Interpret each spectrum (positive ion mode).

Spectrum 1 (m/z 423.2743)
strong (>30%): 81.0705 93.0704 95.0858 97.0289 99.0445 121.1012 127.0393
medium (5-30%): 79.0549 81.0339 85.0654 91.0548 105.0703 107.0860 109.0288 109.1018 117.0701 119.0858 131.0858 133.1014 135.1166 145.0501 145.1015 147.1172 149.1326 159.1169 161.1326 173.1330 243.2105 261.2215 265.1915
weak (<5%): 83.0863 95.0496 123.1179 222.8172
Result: Composition C24H39O6+; not identified further. It comes off at 6.0 min.
Fragment ions: 261.2215 C18H29O+; 243.2105 C18H27+; 173.1330 C13H17+; 161.1326 C12H17+; 159.1169 C12H15+; 149.1326 C11H17+; 147.1172 C11H15+; 145.1015 C11H13+; 145.0501 C6H9O4+; 135.1166 C10H15+; 133.1014 C10H13+; 131.0858 C10H11+; 127.0393 C6H7O3+; 123.1179 C9H15+; 121.1012 C9H13+; 119.0858 C9H11+; 117.0701 C9H9+; 109.1018 C8H13+; 109.0288 C6H5O2+; 107.0860 C8H11+; 105.0703 C8H9+; 99.0445 C5H7O2+; 97.0289 C5H5O2+; 95.0858 C7H11+; 93.0704 C7H9+; 91.0548 C7H7+; 85.0654 C5H9O+; 83.0863 C6H11+; 81.0705 C6H9+; 81.0339 C5H5O+; 79.0549 C6H7+

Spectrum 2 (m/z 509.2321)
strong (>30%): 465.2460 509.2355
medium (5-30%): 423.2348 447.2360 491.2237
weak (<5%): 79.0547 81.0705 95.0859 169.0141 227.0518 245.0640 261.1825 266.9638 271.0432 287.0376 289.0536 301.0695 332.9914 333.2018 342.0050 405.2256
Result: Unassigned. It comes off at 4.4 min.

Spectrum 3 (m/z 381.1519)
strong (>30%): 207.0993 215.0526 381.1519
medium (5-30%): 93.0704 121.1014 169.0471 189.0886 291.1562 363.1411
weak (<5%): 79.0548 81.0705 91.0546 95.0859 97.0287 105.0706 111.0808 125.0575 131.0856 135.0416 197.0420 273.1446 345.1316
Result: Ion C17H26NaO8+, likely [M+Na]+ of C17H26O8; structure open. It comes off at 4.2 min.
Fragment ions: 381.1519 C17H26NaO8+ precursor; 363.1411 C17H24NaO7+ (H2O lost); 215.0526 C7H12NaO6+; 207.0993 C10H16NaO3+; 197.0420 C7H10NaO5+; 189.0886 C10H14NaO2+; 169.0471 C6H10NaO4+; 121.1014 C9H13+; 93.0704 C7H9+; 81.0705 C6H9+

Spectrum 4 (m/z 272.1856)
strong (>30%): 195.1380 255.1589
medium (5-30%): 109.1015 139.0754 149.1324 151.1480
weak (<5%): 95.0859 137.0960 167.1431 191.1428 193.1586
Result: Composition C14H26NO4+; not identified further. It comes off at 4.8 min.
Fragment ions: 255.1589 C14H23O4+ (NH3 lost); 195.1380 C12H19O2+ (C2H7NO2 lost); 151.1480 C11H19+; 149.1324 C11H17+; 139.0754 C8H11O2+; 109.1015 C8H13+

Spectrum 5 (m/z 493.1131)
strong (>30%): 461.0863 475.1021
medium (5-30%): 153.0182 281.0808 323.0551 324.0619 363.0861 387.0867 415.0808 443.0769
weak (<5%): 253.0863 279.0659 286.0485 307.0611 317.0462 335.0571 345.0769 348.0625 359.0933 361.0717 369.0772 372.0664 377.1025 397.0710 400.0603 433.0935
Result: Composition C26H21O10+; not identified further. It comes off at 4.6 min.
Fragment ions: 475.1021 C26H19O9+ (H2O lost); 461.0863 C25H17O9+ (CH4O lost); 443.0769 C25H15O8+ (CH6O2 lost); 415.0808 C24H15O7+ (C2H6O3 lost); 387.0867 C23H15O6+; 363.0861 C21H15O6+; 323.0551 C18H11O6+; 307.0611 C18H11O5+; 281.0808 C17H13O4+; 153.0182 C7H5O4+

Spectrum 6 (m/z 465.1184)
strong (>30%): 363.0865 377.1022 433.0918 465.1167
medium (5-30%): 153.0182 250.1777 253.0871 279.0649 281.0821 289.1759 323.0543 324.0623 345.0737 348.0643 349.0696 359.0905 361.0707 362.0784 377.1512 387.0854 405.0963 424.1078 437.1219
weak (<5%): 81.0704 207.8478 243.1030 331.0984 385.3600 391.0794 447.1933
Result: Composition C25H21O9+; not identified further. It comes off at 4.7 min.
Fragment ions: 465.1167 C25H21O9+ precursor; 433.0918 C24H17O8+ (CH4O lost); 377.1022 C22H17O6+ (C3H4O3 lost); 363.0865 C21H15O6+; 361.0707 C21H13O6+; 348.0643 C20H12O6+•; 281.0821 C17H13O4+; 279.0649 C17H11O4+; 253.0871 C16H13O3+; 153.0182 C7H5O4+

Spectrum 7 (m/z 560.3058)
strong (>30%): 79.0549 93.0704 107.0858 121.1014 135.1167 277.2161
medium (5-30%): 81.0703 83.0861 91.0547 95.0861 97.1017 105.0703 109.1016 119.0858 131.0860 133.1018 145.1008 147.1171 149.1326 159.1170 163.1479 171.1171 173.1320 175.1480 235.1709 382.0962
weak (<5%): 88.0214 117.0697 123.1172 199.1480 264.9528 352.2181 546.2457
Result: Ion C27H46NO11+, likely [M+NH4]+ of C27H42O11; structure open. Class: Fatty Acyls. It comes off at 4.8 min.
Fragment ions: 277.2161 C18H29O2+; 199.1480 C15H19+; 175.1480 C13H19+; 173.1320 C13H17+; 171.1171 C13H15+; 163.1479 C12H19+; 159.1170 C12H15+; 149.1326 C11H17+; 147.1171 C11H15+; 145.1008 C11H13+; 135.1167 C10H15+; 133.1018 C10H13+; 131.0860 C10H11+; 123.1172 C9H15+; 121.1014 C9H13+; 119.0858 C9H11+; 109.1016 C8H13+; 107.0858 C8H11+; 105.0703 C8H9+; 97.1017 C7H13+; 95.0861 C7H11+; 93.0704 C7H9+; 91.0547 C7H7+; 83.0861 C6H11+; 81.0703 C6H9+; 79.0549 C6H7+

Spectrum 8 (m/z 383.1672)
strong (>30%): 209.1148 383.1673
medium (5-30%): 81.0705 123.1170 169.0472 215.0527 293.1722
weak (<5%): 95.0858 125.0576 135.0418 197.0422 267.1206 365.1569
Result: Ion C17H28NaO8+, likely [M+Na]+ of C17H28O8; structure open. It comes off at 4.3 min.
Fragment ions: 383.1673 C17H28NaO8+ precursor; 365.1569 C17H26NaO7+ (H2O lost); 293.1722 C15H26NaO4+ (C2H2O4 lost); 215.0527 C7H12NaO6+; 209.1148 C10H18NaO3+; 197.0422 C7H10NaO5+; 169.0472 C6H10NaO4+; 135.0418 C6H8NaO2+; 125.0576 C5H10NaO2+; 123.1170 C9H15+; 81.0705 C6H9+

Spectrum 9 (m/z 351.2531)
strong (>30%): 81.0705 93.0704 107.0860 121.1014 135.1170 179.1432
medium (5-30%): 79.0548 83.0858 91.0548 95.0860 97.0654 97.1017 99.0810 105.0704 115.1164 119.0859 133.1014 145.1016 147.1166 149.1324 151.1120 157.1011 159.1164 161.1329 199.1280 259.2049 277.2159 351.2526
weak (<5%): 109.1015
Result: Composition C21H35O4+; not identified further. It comes off at 5.7 min.
Fragment ions: 351.2526 C21H35O4+ precursor; 277.2159 C18H29O2+ (C3H6O2 lost); 179.1432 C12H19O+; 161.1329 C12H17+; 159.1164 C12H15+; 157.1011 C12H13+; 151.1120 C10H15O+; 149.1324 C11H17+; 147.1166 C11H15+; 145.1016 C11H13+; 135.1170 C10H15+; 133.1014 C10H13+; 121.1014 C9H13+; 119.0859 C9H11+; 109.1015 C8H13+; 107.0860 C8H11+; 105.0704 C8H9+; 99.0810 C6H11O+; 97.1017 C7H13+; 97.0654 C6H9O+; 95.0860 C7H11+; 93.0704 C7H9+; 91.0548 C7H7+; 83.0858 C6H11+; 81.0705 C6H9+; 79.0548 C6H7+

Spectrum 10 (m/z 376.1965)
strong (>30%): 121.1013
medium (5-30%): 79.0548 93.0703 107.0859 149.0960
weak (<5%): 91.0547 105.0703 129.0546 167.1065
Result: Ion C17H30NO8+, likely [M+NH4]+ of C17H26O8; structure open. It comes off at 4.1 min.
Fragment ions: 149.0960 C10H13O+; 121.1013 C9H13+; 107.0859 C8H11+; 93.0703 C7H9+; 79.0548 C6H7+

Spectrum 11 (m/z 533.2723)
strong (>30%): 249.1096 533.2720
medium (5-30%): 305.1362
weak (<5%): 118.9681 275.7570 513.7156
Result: Composition C27H42NaO9+; not identified further. It comes off at 4.9 min.
Fragment ions: 533.2720 C27H42NaO9+ precursor; 305.1362 C15H22NaO5+; 249.1096 C12H18NaO4+

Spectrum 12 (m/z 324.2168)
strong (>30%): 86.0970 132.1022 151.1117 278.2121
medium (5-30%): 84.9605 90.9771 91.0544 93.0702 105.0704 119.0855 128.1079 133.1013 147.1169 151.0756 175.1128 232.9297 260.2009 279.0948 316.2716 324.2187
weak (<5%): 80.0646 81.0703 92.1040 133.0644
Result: Formula C18H29NO4, ion [M+H]+. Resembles JA-L-Ile (CCC=CCC1C(=O)CCC1CC(=O)NC(C(=O)O)C(C)CC) but not peak for peak; possibly an isomer. It comes off at 4.8 min.
Fragment ions: 324.2187 C18H30NO4+ precursor; 278.2121 C17H28NO2+ (CH2O2 lost); 260.2009 C17H26NO+ (CH2O2 + H2O lost); 175.1128 C12H15O+; 151.1117 C10H15O+; 151.0756 C9H11O2+; 147.1169 C11H15+; 133.1013 C10H13+; 132.1022 C6H14NO2+; 128.1079 C7H14NO+; 119.0855 C9H11+; 105.0704 C8H9+; 93.0702 C7H9+; 91.0544 C7H7+; 86.0970 C5H12N+; 81.0703 C6H9+

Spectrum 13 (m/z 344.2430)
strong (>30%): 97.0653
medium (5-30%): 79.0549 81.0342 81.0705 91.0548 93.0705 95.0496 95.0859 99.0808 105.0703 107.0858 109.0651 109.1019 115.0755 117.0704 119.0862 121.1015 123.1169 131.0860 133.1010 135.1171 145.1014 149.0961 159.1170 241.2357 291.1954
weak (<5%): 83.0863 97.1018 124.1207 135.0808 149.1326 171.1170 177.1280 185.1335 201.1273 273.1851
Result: Ion C18H34NO5+, likely [M+NH4]+ of C18H30O5; structure open. It comes off at 4.6 min.
Fragment ions: 291.1954 C18H27O3+ (2 H2O + NH3 lost); 273.1851 C18H25O2+ (H9NO3 lost); 177.1280 C12H17O+; 171.1170 C13H15+; 159.1170 C12H15+; 149.1326 C11H17+; 149.0961 C10H13O+; 145.1014 C11H13+; 135.1171 C10H15+; 135.0808 C9H11O+; 133.1010 C10H13+; 131.0860 C10H11+; 123.1169 C9H15+; 121.1015 C9H13+; 119.0862 C9H11+; 117.0704 C9H9+; 115.0755 C6H11O2+; 109.1019 C8H13+; 109.0651 C7H9O+; 107.0858 C8H11+; 105.0703 C8H9+; 99.0808 C6H11O+; 97.1018 C7H13+; 97.0653 C6H9O+; 95.0859 C7H11+; 95.0496 C6H7O+; 93.0705 C7H9+; 91.0548 C7H7+; 83.0863 C6H11+; 81.0705 C6H9+; 81.0342 C5H5O+; 79.0549 C6H7+

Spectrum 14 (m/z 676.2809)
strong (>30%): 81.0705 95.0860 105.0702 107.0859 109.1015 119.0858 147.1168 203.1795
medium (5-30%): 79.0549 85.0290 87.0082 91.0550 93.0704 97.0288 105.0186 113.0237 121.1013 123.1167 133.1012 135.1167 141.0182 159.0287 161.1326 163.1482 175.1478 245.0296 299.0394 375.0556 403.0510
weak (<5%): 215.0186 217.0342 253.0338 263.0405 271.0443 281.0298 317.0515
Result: Ion C30H46NO16+, likely [M+NH4]+ of C30H42O16; structure open. It comes off at 4.9 min.
Fragment ions: 403.0510 C15H15O13+; 375.0556 C14H15O12+; 317.0515 C12H13O10+; 299.0394 C12H11O9+; 281.0298 C12H9O8+; 263.0405 C9H11O9+; 253.0338 C11H9O7+; 245.0296 C9H9O8+; 217.0342 C8H9O7+; 215.0186 C8H7O7+; 203.1795 C15H23+; 175.1478 C13H19+; 163.1482 C12H19+; 161.1326 C12H17+; 159.0287 C6H7O5+; 147.1168 C11H15+; 141.0182 C6H5O4+; 135.1167 C10H15+; 133.1012 C10H13+; 123.1167 C9H15+; 121.1013 C9H13+; 119.0858 C9H11+; 113.0237 C5H5O3+; 109.1015 C8H13+; 107.0859 C8H11+; 105.0702 C8H9+; 105.0186 C3H5O4+; 97.0288 C5H5O2+; 95.0860 C7H11+; 93.0704 C7H9+; 91.0550 C7H7+; 87.0082 C3H3O3+; 85.0290 C4H5O2+; 81.0705 C6H9+; 79.0549 C6H7+

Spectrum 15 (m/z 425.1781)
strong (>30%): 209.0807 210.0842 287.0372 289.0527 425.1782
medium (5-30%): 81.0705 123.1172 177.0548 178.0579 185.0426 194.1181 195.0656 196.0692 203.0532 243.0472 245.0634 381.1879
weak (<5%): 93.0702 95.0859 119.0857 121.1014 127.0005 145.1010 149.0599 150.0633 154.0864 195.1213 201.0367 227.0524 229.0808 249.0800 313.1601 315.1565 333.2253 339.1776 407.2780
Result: Ion C19H30NaO9+, likely [M+Na]+ of C19H30O9; structure open. It comes off at 4.2 min.
Chance of each structure for C19H30O9 [M+Na]+: 0.30 C=CC(C)(CCC=C(C)C)OC1OC(COC(=O)CC(=O)O)C(O)C(O)C1O; 0.27 CC(C)=CCCC(C)=CCOC1OC(COC(=O)CC(=O)O)C(O)C(O)C1O; 0.43 none of these
Fragment ions: 425.1782 C19H30NaO9+ precursor; 381.1879 C18H30NaO7+ (CO2 lost); 289.0527 C9H14NaO9+; 287.0372 C9H12NaO9+; 245.0634 C8H14NaO7+; 243.0472 C8H12NaO7+; 227.0524 C8H12NaO6+; 209.0807 C11H13O4+; 203.0532 C6H12NaO6+; 201.0367 C6H10NaO6+; 195.0656 C10H11O4+; 185.0426 C6H10NaO5+; 177.0548 C10H9O3+; 149.0599 C9H9O2+; 123.1172 C9H15+; 81.0705 C6H9+

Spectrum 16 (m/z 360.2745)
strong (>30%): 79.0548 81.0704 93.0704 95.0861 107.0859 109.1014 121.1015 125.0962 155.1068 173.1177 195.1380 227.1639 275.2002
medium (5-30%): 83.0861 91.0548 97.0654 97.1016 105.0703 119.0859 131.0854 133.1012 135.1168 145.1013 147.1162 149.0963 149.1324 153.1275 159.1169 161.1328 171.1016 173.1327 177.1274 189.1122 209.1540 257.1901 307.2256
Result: Composition C19H38NO5+; not identified further. It comes off at 4.6 min.
Fragment ions: 275.2002 C18H27O2+ (CH11NO3 lost); 257.1901 C18H25O+; 227.1639 C13H23O3+; 195.1380 C12H19O2+; 189.1122 C9H17O4+; 177.1274 C12H17O+; 173.1327 C13H17+; 173.1177 C9H17O3+; 171.1016 C9H15O3+; 161.1328 C12H17+; 159.1169 C12H15+; 155.1068 C9H15O2+; 153.1275 C10H17O+; 149.1324 C11H17+; 149.0963 C10H13O+; 147.1162 C11H15+; 145.1013 C11H13+; 135.1168 C10H15+; 133.1012 C10H13+; 131.0854 C10H11+; 125.0962 C8H13O+; 121.1015 C9H13+; 119.0859 C9H11+; 109.1014 C8H13+; 107.0859 C8H11+; 105.0703 C8H9+; 97.1016 C7H13+; 97.0654 C6H9O+; 95.0861 C7H11+; 93.0704 C7H9+; 91.0548 C7H7+; 83.0861 C6H11+; 81.0704 C6H9+; 79.0548 C6H7+

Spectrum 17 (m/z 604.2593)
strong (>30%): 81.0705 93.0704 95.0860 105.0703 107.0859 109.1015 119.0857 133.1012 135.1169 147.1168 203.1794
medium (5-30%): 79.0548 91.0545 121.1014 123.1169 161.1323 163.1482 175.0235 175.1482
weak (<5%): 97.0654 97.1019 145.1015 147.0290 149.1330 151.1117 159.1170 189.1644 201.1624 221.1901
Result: Ion C27H42NO14+, likely [M+NH4]+ of C27H38O14; structure open. It comes off at 4.6 min.
Fragment ions: 221.1901 C15H25O+; 203.1794 C15H23+; 175.1482 C13H19+; 175.0235 C6H7O6+; 163.1482 C12H19+; 161.1323 C12H17+; 149.1330 C11H17+; 147.1168 C11H15+; 135.1169 C10H15+; 133.1012 C10H13+; 123.1169 C9H15+; 121.1014 C9H13+; 119.0857 C9H11+; 109.1015 C8H13+; 107.0859 C8H11+; 105.0703 C8H9+; 95.0860 C7H11+; 93.0704 C7H9+; 91.0545 C7H7+; 81.0705 C6H9+; 79.0548 C6H7+

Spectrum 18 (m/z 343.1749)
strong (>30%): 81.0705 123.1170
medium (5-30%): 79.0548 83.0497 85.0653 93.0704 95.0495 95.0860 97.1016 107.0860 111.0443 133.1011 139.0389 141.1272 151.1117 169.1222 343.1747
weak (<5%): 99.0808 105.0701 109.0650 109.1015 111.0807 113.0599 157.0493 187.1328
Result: Composition C17H27O7+; not identified further. It comes off at 4.3 min.
Fragment ions: 343.1747 C17H27O7+ precursor; 187.1328 C10H19O3+; 169.1222 C10H17O2+; 151.1117 C10H15O+; 141.1272 C9H17O+; 139.0389 C7H7O3+; 133.1011 C10H13+; 123.1170 C9H15+; 111.0807 C7H11O+; 111.0443 C6H7O2+; 109.1015 C8H13+; 107.0860 C8H11+; 97.1016 C7H13+; 95.0860 C7H11+; 95.0495 C6H7O+; 93.0704 C7H9+; 85.0653 C5H9O+; 83.0497 C5H7O+; 81.0705 C6H9+; 79.0548 C6H7+

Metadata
Organism or sample type: Stachytarpheta cayennensis
Instrument: Q Exactive
This injection: extract: methanol-water (4:1); material: plant; method: C18 reverse phase, positive mode, Q Exactive; latitude and longitude as deposited: 21.64 N, 158.06 W
Study: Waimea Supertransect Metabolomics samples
